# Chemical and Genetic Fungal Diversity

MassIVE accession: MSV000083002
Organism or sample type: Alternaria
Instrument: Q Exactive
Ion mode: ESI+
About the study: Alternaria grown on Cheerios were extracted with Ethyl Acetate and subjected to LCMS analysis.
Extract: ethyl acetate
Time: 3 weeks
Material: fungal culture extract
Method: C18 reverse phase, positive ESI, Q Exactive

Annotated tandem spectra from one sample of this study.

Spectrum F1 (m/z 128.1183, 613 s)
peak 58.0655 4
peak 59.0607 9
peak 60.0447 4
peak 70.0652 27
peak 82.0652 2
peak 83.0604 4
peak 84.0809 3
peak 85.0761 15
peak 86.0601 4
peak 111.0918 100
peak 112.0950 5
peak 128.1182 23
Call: Composition C6H14N3+; not identified further. (p = 1.00).
Peak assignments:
  m/z 128.1182 C6H14N3+ (precursor)
  m/z 111.0918 C6H11N2+ loss of NH3
  m/z 85.0761 C4H9N2+ loss of C2H5N
  m/z 83.0604 C4H7N2+ loss of C2H7N
  m/z 70.0652 C4H8N+ loss of C2H6N2
  m/z 59.0607 C2H7N2+ loss of C4H7N
  m/z 58.0655 C3H8N+ loss of C3H6N2
Ranked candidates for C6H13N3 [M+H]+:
  2-(2-methyl-4,5-dihydroimidazol-1-yl)ethanamine, CC1=NCCN1CCN (0.10)
  not listed (0.90)

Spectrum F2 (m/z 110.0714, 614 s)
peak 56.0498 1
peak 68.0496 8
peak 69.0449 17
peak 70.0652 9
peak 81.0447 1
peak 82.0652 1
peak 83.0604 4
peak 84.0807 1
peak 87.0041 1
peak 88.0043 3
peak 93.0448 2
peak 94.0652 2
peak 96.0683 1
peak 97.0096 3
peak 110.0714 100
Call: Composition C5H8N3+; not identified further. Possibly formed in the source. (p = 1.00).
Peak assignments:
  m/z 110.0714 C5H8N3+ (precursor)
  m/z 93.0448 C5H5N2+ loss of NH3
  m/z 83.0604 C4H7N2+ loss of HCN
  m/z 81.0447 C4H5N2+ loss of CH3N
  m/z 70.0652 C4H8N+ loss of CN2
  m/z 69.0449 C3H5N2+ loss of C2H3N
  m/z 68.0496 C4H6N+ loss of CH2N2
  m/z 56.0498 C3H6N+ loss of C2H2N2

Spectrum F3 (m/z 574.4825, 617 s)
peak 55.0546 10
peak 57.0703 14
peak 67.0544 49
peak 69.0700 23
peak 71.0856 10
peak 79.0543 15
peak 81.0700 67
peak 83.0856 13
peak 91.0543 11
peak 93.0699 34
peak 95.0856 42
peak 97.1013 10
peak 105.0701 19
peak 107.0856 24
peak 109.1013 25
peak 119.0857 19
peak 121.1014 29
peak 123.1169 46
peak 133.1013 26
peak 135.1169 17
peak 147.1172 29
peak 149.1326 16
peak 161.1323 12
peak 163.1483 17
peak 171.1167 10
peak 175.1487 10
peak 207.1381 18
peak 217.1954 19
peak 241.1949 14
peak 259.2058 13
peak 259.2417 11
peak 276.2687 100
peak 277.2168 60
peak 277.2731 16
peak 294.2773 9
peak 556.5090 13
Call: Composition C36H64NO4+; not identified further. Class: Fatty Acyls. (p = 0.99).
Peak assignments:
  m/z 277.2168 C18H29O2+
  m/z 276.2687 C19H34N+
  m/z 259.2417 C19H31+
  m/z 259.2058 C18H27O+
  m/z 241.1949 C18H25+
  m/z 217.1954 C16H25+
  m/z 207.1381 C13H19O2+
  m/z 175.1487 C13H19+
  m/z 171.1167 C13H15+
  m/z 163.1483 C12H19+
  m/z 161.1323 C12H17+
  m/z 149.1326 C11H17+
  m/z 147.1172 C11H15+
  m/z 135.1169 C10H15+
  m/z 133.1013 C10H13+
  m/z 123.1169 C9H15+
  m/z 121.1014 C9H13+
  m/z 119.0857 C9H11+
  m/z 109.1013 C8H13+
  m/z 107.0856 C8H11+
  m/z 105.0701 C8H9+
  m/z 97.1013 C7H13+
  m/z 95.0856 C7H11+
  m/z 93.0699 C7H9+
  m/z 91.0543 C7H7+
  m/z 83.0856 C6H11+
  m/z 81.0700 C6H9+
  m/z 79.0543 C6H7+
  m/z 71.0856 C5H11+
  m/z 69.0700 C5H9+
  m/z 67.0544 C5H7+
  m/z 57.0703 C4H9+
  m/z 55.0546 C4H7+
